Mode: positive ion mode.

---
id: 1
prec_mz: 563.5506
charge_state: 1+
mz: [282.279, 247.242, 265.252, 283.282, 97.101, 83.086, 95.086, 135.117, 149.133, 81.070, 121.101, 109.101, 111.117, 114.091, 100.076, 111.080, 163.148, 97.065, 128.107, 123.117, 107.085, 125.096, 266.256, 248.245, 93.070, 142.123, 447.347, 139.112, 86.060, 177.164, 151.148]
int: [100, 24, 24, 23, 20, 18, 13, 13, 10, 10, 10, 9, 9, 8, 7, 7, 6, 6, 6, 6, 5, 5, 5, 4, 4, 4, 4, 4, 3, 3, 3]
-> Composition C36H71N2O2+; not identified further. Eluted at 675 s.
Peaks:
282.279 C18H36NO+
265.252 C18H33O+
247.242 C18H31+
163.148 C12H19+
149.133 C11H17+
135.117 C10H15+
128.107 C7H14NO+
125.096 C8H13O+
123.117 C9H15+
121.101 C9H13+
114.091 C6H12NO+
111.117 C8H15+
111.080 C7H11O+
109.101 C8H13+
107.085 C8H11+
100.076 C5H10NO+
97.101 C7H13+
97.065 C6H9O+
95.086 C7H11+
93.070 C7H9+
83.086 C6H11+
81.070 C6H9+

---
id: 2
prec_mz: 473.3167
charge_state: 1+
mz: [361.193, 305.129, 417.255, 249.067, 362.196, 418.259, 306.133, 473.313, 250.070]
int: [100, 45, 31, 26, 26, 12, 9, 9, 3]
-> Likely formula C29H45O3P ([M+H]+, ion C29H46O3P+). Class: Benzene and substituted derivatives. Eluted at 713 s.
Chance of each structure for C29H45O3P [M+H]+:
CC(C)(C)c1ccc(OP(C)(=O)Oc2ccc(C(C)(C)C)cc2C(C)(C)C)c(C(C)(C)C)c1 0.25
bis(2,4-ditert-butylphenyl) methyl phosphite, COP(Oc1ccc(C(C)(C)C)cc1C(C)(C)C)Oc1ccc(C(C)(C)C)cc1C(C)(C)C 0.14
Cc1cc(C(C)(C)C)c(OP(O)Oc2ccc(C(C)(C)C)cc2C(C)(C)C)c(C(C)(C)C)c1 0.11
something else 0.50
Peaks:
473.313 C29H46O3P+ precursor
417.255 C25H38O3P+ (loss of C4H8)
361.193 C21H30O3P+ (loss of C8H16)
305.129 C17H22O3P+ (loss of C12H24)
249.067 C13H14O3P+

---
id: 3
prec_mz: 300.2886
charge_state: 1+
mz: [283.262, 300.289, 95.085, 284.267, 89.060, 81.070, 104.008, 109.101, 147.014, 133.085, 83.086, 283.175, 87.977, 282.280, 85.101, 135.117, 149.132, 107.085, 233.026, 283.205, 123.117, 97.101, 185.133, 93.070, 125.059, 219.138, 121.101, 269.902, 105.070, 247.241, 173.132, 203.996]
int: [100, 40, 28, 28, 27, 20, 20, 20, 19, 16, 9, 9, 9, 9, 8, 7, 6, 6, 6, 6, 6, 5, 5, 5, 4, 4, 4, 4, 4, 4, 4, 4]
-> Composition C18H38NO2+; not identified further. Eluted at 659 s.
Peaks:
300.289 C18H38NO2+ precursor
283.262 C18H35O2+ (loss of NH3)
282.280 C18H36NO+ (loss of H2O)
149.132 C11H17+ (loss of C7H21NO2)
135.117 C10H15+ (loss of C8H23NO2)
123.117 C9H15+ (loss of C9H23NO2)
121.101 C9H13+ (loss of C9H25NO2)
109.101 C8H13+ (loss of C10H25NO2)
107.085 C8H11+ (loss of C10H27NO2)
105.070 C8H9+ (loss of C10H29NO2)
97.101 C7H13+
95.085 C7H11+
93.070 C7H9+
85.101 C6H13+
83.086 C6H11+
81.070 C6H9+

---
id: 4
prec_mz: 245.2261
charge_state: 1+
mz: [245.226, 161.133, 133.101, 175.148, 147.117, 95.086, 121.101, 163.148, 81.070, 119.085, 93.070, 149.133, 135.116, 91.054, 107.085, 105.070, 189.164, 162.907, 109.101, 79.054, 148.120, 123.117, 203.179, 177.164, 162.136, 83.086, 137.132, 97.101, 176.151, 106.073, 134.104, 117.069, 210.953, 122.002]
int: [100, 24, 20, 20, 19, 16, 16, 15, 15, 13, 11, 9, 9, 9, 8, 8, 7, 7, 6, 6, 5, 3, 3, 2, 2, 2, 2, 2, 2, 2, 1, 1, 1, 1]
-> Composition C18H29+; not identified further. Eluted at 656 s.
Chance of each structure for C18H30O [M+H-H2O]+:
octadeca-7,9,12,15-tetraen-6-ol, CCC=CCC=CCC=CC=CC(O)CCCCC 0.44
octadeca-3,6,10,12-tetraen-9-ol, CCC=CCC=CCC(O)C=CC=CCCCCC 0.06
octadeca-4,6,9,12-tetraen-3-ol, CCCCCC=CCC=CCC=CC=CC(O)CC 0.04
something else 0.46
Peaks:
245.226 C18H29+ precursor
203.179 C15H23+ (loss of C3H6)
189.164 C14H21+ (loss of C4H8)
177.164 C13H21+ (loss of C5H8)
175.148 C13H19+ (loss of C5H10)
163.148 C12H19+ (loss of C6H10)
161.133 C12H17+ (loss of C6H12)
149.133 C11H17+ (loss of C7H12)
147.117 C11H15+ (loss of C7H14)
137.132 C10H17+ (loss of C8H12)
135.116 C10H15+ (loss of C8H14)
133.101 C10H13+ (loss of C8H16)
123.117 C9H15+ (loss of C9H14)
121.101 C9H13+ (loss of C9H16)
119.085 C9H11+ (loss of C9H18)
117.069 C9H9+ (loss of C9H20)
109.101 C8H13+ (loss of C10H16)
107.085 C8H11+ (loss of C10H18)
105.070 C8H9+ (loss of C10H20)
97.101 C7H13+ (loss of C11H16)
95.086 C7H11+ (loss of C11H18)
93.070 C7H9+ (loss of C11H20)
91.054 C7H7+ (loss of C11H22)
83.086 C6H11+ (loss of C12H18)
81.070 C6H9+ (loss of C12H20)
79.054 C6H7+ (loss of C12H22)

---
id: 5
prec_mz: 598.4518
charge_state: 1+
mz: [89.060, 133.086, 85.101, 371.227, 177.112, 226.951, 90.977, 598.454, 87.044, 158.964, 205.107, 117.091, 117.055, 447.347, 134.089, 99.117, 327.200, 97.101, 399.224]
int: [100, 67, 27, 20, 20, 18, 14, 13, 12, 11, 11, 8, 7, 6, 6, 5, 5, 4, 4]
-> Likely formula C30H60O10 ([M+NH4]+, ion C30H64NO10+). Class: Carboxylic acids and derivatives. Eluted at 667 s.
Chance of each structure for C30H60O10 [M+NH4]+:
CCCCCCCCCCCCCC(=O)OCCOCCOCCOCCOCCOCCOCCOCCO 0.22
something else 0.78
Peaks:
598.454 C30H64NO10+ precursor
371.227 C16H35O9+
327.200 C14H31O8+
205.107 C9H17O5+
177.112 C8H17O4+
133.086 C6H13O3+
117.091 C6H13O2+
117.055 C5H9O3+
99.117 C7H15+
97.101 C7H13+
89.060 C4H9O2+
87.044 C4H7O2+
85.101 C6H13+

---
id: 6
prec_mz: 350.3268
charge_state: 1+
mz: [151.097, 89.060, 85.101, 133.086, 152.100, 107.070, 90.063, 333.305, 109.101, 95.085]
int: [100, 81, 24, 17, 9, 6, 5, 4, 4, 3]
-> Likely formula C19H40O4 ([M+NH4]+, ion C19H44NO4+). Class: Organooxygen compounds. Eluted at 657 s.
Chance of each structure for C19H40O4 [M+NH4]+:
2-[2-(2-tridecoxyethoxy)ethoxy]ethanol, CCCCCCCCCCCCCOCCOCCOCCO 0.50
2-[2-(2-tridecan-2-yloxyethoxy)ethoxy]ethanol, CCCCCCCCCCCC(C)OCCOCCOCCO 0.09
something else 0.41
Peaks:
151.097 C6H15O4+ (loss of C13H29N)
107.070 C4H11O3+
85.101 C6H13+

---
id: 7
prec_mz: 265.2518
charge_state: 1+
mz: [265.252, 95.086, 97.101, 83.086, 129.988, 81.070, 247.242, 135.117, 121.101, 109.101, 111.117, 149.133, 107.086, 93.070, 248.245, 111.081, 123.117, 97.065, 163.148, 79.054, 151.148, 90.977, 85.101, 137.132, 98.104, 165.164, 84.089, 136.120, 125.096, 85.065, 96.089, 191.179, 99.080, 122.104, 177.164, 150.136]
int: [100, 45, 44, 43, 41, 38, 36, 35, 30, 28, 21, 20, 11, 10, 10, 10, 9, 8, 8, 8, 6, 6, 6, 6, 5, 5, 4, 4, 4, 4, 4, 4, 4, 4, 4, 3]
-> Composition C18H33O+; not identified further. Eluted at 675 s.
Peaks:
265.252 C18H33O+ precursor
247.242 C18H31+ (loss of H2O)
191.179 C14H23+ (loss of C4H10O)
177.164 C13H21+ (loss of C5H12O)
165.164 C12H21+ (loss of C6H12O)
163.148 C12H19+ (loss of C6H14O)
151.148 C11H19+ (loss of C7H14O)
149.133 C11H17+ (loss of C7H16O)
137.132 C10H17+ (loss of C8H16O)
135.117 C10H15+ (loss of C8H18O)
125.096 C8H13O+ (loss of C10H20)
123.117 C9H15+ (loss of C9H18O)
121.101 C9H13+ (loss of C9H20O)
111.117 C8H15+ (loss of C10H18O)
111.081 C7H11O+ (loss of C11H22)
109.101 C8H13+ (loss of C10H20O)
107.086 C8H11+ (loss of C10H22O)
99.080 C6H11O+ (loss of C12H22)
97.101 C7H13+ (loss of C11H20O)
97.065 C6H9O+ (loss of C12H24)
95.086 C7H11+ (loss of C11H22O)
93.070 C7H9+ (loss of C11H24O)
85.101 C6H13+ (loss of C12H20O)
85.065 C5H9O+ (loss of C13H24)
83.086 C6H11+ (loss of C12H22O)
81.070 C6H9+ (loss of C12H24O)
79.054 C6H7+ (loss of C12H26O)

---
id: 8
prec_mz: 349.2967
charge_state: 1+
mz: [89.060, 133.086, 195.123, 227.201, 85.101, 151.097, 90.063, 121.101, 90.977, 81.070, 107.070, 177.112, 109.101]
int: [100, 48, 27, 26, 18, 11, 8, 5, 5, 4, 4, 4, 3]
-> Likely formula C19H40O5 ([M+H]+, ion C19H41O5+). Eluted at 639 s.
Chance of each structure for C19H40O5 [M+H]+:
2-[2-[2-(2-undecoxyethoxy)ethoxy]ethoxy]ethanol, CCCCCCCCCCCOCCOCCOCCOCCO 0.30
2-[2-[2-[2-(3-methyldecoxy)ethoxy]ethoxy]ethoxy]ethanol, CCCCCCCC(C)CCOCCOCCOCCOCCO 0.06
2-[2-[2-[2-(2-methyldecoxy)ethoxy]ethoxy]ethoxy]ethanol, CCCCCCCCC(C)COCCOCCOCCOCCO 0.05
2-[2-[2-[2-(9-methyldecoxy)ethoxy]ethoxy]ethoxy]ethanol, CC(C)CCCCCCCCOCCOCCOCCOCCO 0.04
2-[2-[2-[2-(4-methyldecoxy)ethoxy]ethoxy]ethoxy]ethanol, CCCCCCC(C)CCCOCCOCCOCCOCCO 0.03
something else 0.52
Peaks:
195.123 C8H19O5+ (loss of C11H22)
151.097 C6H15O4+ (loss of C13H26O)
121.101 C9H13+
85.101 C6H13+
81.070 C6H9+

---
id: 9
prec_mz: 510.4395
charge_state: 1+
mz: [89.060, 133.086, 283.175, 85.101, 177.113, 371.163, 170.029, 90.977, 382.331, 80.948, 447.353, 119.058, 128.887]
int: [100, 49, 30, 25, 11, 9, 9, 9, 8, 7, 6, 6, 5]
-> Likely formula C27H56O7 ([M+NH4]+, ion C27H60NO7+). Class: Organooxygen compounds. Eluted at 696 s.
Chance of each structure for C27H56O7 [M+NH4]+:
CCCCCCCCCCCCCCCOCCOCCOCCOCCOCCOCCO 0.50
something else 0.50
Peaks:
283.175 C12H27O7+
85.101 C6H13+

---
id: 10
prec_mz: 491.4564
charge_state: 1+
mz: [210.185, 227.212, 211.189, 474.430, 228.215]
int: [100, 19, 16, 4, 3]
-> Likely formula C31H58N2O2 ([M+H]+, ion C31H59N2O2+). Eluted at 723 s.
Peaks:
227.212 C13H27N2O+
210.185 C13H24NO+

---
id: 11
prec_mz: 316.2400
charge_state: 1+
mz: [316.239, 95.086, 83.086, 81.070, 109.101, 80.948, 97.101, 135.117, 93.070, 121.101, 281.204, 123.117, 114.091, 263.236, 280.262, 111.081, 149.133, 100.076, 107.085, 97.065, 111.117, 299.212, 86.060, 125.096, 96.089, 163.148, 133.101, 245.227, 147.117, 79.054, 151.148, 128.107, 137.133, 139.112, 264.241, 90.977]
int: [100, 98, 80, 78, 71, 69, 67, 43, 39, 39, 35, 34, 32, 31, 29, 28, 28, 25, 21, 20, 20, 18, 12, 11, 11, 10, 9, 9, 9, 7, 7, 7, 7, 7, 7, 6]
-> Formula C18H34ClNO ([M+H]+), rings plus double bonds: 2. No structure assigned. Eluted at 655 s.
Peaks:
316.239 C18H35ClNO+ precursor
299.212 C18H32ClO+ (loss of NH3)
281.204 C18H30Cl+ (loss of H2O + NH3)
280.262 C18H34NO+ (loss of HCl)
163.148 C12H19+ (loss of C6H16ClNO)
151.148 C11H19+ (loss of C7H16ClNO)
149.133 C11H17+ (loss of C7H18ClNO)
147.117 C11H15+ (loss of C7H20ClNO)
139.112 C9H15O+ (loss of C9H20ClN)
137.133 C10H17+ (loss of C8H18ClNO)
135.117 C10H15+ (loss of C8H20ClNO)
133.101 C10H13+ (loss of C8H22ClNO)
128.107 C7H14NO+ (loss of C11H21Cl)
125.096 C8H13O+ (loss of C10H22ClN)
123.117 C9H15+ (loss of C9H20ClNO)
121.101 C9H13+ (loss of C9H22ClNO)
114.091 C6H12NO+
111.117 C8H15+
111.081 C7H11O+
109.101 C8H13+
107.085 C8H11+
100.076 C5H10NO+
97.101 C7H13+
97.065 C6H9O+
95.086 C7H11+
93.070 C7H9+
86.060 C4H8NO+
83.086 C6H11+
81.070 C6H9+
79.054 C6H7+

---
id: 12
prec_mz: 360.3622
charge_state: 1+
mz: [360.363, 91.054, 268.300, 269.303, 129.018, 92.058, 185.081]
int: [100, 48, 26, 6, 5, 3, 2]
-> [M]+ of C25H46N: Cetalkonium, CCCCCCCCCCCCCCCC[N+](C)(C)Cc1ccccc1, or an isomer much like it. Class: Benzene and substituted derivatives. Eluted at 635 s.
Chance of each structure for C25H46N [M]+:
Cetalkonium, CCCCCCCCCCCCCCCC[N+](C)(C)Cc1ccccc1 0.95
something else 0.05
Peaks:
360.363 C25H46N+ precursor
268.300 C18H38N+ (loss of C7H8)
91.054 C7H7+

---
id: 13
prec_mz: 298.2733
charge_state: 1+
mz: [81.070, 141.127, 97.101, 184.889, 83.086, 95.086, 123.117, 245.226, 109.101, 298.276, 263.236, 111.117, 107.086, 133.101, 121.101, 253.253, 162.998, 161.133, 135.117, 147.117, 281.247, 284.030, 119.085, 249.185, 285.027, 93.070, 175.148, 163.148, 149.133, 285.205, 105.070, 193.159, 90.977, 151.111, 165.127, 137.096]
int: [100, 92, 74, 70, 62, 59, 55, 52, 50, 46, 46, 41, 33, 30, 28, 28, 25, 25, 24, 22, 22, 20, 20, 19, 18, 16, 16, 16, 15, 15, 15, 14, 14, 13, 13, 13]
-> Composition C18H36NO2+; not identified further. Class: Fatty Acyls. Eluted at 629 s.
Peaks:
298.276 C18H36NO2+ precursor
281.247 C18H33O2+ (loss of NH3)
263.236 C18H31O+ (loss of H2O + NH3)
253.253 C17H33O+ (loss of CH3NO)
245.226 C18H29+ (loss of 2 H2O + NH3)
163.148 C12H19+ (loss of C6H17NO2)
161.133 C12H17+ (loss of C6H19NO2)
151.111 C10H15O+ (loss of C8H21NO)
149.133 C11H17+ (loss of C7H19NO2)
147.117 C11H15+ (loss of C7H21NO2)
141.127 C9H17O+ (loss of C9H19NO)
137.096 C9H13O+ (loss of C9H23NO)
135.117 C10H15+ (loss of C8H21NO2)
133.101 C10H13+ (loss of C8H23NO2)
123.117 C9H15+ (loss of C9H21NO2)
121.101 C9H13+ (loss of C9H23NO2)
119.085 C9H11+ (loss of C9H25NO2)
111.117 C8H15+ (loss of C10H21NO2)
109.101 C8H13+ (loss of C10H23NO2)
107.086 C8H11+ (loss of C10H25NO2)
105.070 C8H9+ (loss of C10H27NO2)
97.101 C7H13+
95.086 C7H11+
93.070 C7H9+
83.086 C6H11+
81.070 C6H9+

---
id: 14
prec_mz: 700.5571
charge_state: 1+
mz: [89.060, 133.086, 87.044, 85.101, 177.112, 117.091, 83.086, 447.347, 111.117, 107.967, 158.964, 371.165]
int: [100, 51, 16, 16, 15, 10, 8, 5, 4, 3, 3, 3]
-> Likely formula C36H74O11 ([M+NH4]+, ion C36H78NO11+). Class: Organooxygen compounds. Eluted at 709 s.
Chance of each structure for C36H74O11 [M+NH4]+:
CCCCCCCCCCCCCCCCOCCOCCOCCOCCOCCOCCOCCOCCOCCOCCO 0.50
something else 0.50
Peaks:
177.112 C8H17O4+
133.086 C6H13O3+
117.091 C6H13O2+
89.060 C4H9O2+
87.044 C4H7O2+
85.101 C6H13+
83.086 C6H11+

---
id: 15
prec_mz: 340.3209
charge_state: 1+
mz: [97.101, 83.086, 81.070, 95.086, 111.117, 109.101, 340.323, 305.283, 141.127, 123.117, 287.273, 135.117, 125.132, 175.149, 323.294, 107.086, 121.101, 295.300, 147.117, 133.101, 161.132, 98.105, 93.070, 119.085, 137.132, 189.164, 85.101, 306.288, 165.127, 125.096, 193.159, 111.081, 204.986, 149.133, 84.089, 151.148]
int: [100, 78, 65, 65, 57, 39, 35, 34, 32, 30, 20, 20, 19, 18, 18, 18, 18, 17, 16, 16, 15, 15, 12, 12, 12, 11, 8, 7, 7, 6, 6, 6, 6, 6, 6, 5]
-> Composition C21H42NO2+; not identified further. Eluted at 662 s.
Peaks:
340.323 C21H42NO2+ precursor
323.294 C21H39O2+ (loss of NH3)
305.283 C21H37O+ (loss of H2O + NH3)
295.300 C20H39O+ (loss of CH3NO)
287.273 C21H35+ (loss of 2 H2O + NH3)
175.149 C13H19+ (loss of C8H23NO2)
165.127 C11H17O+ (loss of C10H25NO)
161.132 C12H17+ (loss of C9H25NO2)
151.148 C11H19+ (loss of C10H23NO2)
149.133 C11H17+ (loss of C10H25NO2)
147.117 C11H15+ (loss of C10H27NO2)
141.127 C9H17O+ (loss of C12H25NO)
137.132 C10H17+
135.117 C10H15+
133.101 C10H13+
125.132 C9H17+
125.096 C8H13O+
123.117 C9H15+
121.101 C9H13+
119.085 C9H11+
111.117 C8H15+
111.081 C7H11O+
109.101 C8H13+
107.086 C8H11+
97.101 C7H13+
95.086 C7H11+
93.070 C7H9+
85.101 C6H13+
83.086 C6H11+
81.070 C6H9+

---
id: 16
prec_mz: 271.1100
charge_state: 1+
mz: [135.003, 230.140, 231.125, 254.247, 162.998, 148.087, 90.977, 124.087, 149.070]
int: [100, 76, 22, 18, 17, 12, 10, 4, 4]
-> Unassigned. Eluted at 751 s.

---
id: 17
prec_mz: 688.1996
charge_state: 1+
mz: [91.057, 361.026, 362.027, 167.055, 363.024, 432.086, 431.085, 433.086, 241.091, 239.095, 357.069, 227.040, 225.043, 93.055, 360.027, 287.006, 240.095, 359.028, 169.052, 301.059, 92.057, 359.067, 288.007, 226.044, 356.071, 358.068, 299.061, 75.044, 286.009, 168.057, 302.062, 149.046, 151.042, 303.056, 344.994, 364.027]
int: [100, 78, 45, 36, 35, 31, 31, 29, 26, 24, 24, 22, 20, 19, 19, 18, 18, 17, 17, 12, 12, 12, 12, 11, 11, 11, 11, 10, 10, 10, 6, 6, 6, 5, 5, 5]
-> Level 4: C21H43N3O18PS+. Eluted at 771 s.
Peaks:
433.086 C12H22N2O13P+
432.086 C8H23N3O15P+
431.085 C14H23O13S+
167.055 C5H11O6+
93.055 C3H9O3+
91.057 C4H11S+
75.044 C3H7O2+

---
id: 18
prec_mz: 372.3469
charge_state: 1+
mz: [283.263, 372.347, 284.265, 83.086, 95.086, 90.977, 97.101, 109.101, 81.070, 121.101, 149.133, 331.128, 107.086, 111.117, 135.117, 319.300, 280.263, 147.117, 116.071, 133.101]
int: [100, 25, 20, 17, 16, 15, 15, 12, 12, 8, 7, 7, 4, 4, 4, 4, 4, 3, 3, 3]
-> Composition C22H46NO3+; not identified further. Eluted at 623 s.
Peaks:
372.347 C22H46NO3+ precursor
283.263 C18H35O2+ (loss of C4H11NO)
149.133 C11H17+
135.117 C10H15+
121.101 C9H13+
111.117 C8H15+
109.101 C8H13+
107.086 C8H11+
97.101 C7H13+
95.086 C7H11+
83.086 C6H11+
81.070 C6H9+

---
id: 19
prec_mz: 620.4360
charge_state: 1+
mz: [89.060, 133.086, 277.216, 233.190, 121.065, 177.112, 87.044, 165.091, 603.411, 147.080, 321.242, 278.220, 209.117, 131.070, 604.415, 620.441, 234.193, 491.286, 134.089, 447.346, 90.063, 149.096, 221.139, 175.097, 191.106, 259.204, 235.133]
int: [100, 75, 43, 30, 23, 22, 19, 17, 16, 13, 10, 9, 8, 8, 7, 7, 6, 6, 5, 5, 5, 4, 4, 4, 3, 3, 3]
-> Level 3: related to the [M+NH4]+ ion of Nonoxynol-9, CCCCCCCCCc1ccc(OCCOCCOCCOCCOCCOCCOCCOCCOCCO)cc1, with -CH2 (-14.0157 Da). Formula C32H58O10, [M+NH4]+. Most simply one CH2 fewer (demethylated form or lower homolog), position undetermined. The formula is firmer than the structure. Eluted at 621 s.
Peaks:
620.441 C32H62NO10+ precursor
603.411 C32H59O10+ (loss of NH3)
491.286 C24H43O10+ (loss of C8H19N)
321.242 C20H33O3+
277.216 C18H29O2+
259.204 C18H27O+
233.190 C16H25O+
221.139 C10H21O5+
209.117 C12H17O3+
191.106 C12H15O2+
177.112 C8H17O4+
175.097 C8H15O4+
165.091 C10H13O2+
149.096 C10H13O+
147.080 C10H11O+
133.086 C6H13O3+
131.070 C6H11O3+
121.065 C8H9O+
89.060 C4H9O2+
87.044 C4H7O2+

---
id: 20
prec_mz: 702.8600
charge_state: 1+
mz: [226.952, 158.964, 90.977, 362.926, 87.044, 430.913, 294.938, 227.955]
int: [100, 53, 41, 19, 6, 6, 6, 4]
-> No annotation. Eluted at 770 s.

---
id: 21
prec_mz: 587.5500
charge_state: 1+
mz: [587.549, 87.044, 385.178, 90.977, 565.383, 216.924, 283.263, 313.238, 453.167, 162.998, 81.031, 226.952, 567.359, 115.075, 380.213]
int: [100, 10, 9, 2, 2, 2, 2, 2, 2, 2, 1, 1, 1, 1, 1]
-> Unassigned. Eluted at 719 s.

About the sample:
Source given for the study: environmental samples
Mass spectrometer: Q Exactive
Preparation in this study: Seawater extracted on PPL solid-phase cartridges, eluted with methanol; LC-MS/MS in positive mode on a Q Exactive.
Material: seawater dissolved organic matter
Extract: PPL solid-phase extraction
Method: positive mode
Study: Marine DOM Hawaii K-Bay Survey
